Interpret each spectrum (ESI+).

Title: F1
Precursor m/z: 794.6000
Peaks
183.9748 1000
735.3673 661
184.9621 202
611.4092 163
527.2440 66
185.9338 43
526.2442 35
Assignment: Unknown. Elutes at 19.8 min.

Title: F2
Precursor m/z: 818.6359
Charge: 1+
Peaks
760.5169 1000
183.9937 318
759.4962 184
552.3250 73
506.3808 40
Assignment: Unknown. Elutes at 20.5 min.

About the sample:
Organism or sample type: Homo sapiens
Acquired on: LTQ Velos ETD
Study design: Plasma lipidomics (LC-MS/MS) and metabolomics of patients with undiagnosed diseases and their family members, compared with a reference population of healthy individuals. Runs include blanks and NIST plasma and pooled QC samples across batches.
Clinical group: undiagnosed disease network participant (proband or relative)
Material: blood plasma
Method: LC-MS/MS lipidomics, positive mode
Title: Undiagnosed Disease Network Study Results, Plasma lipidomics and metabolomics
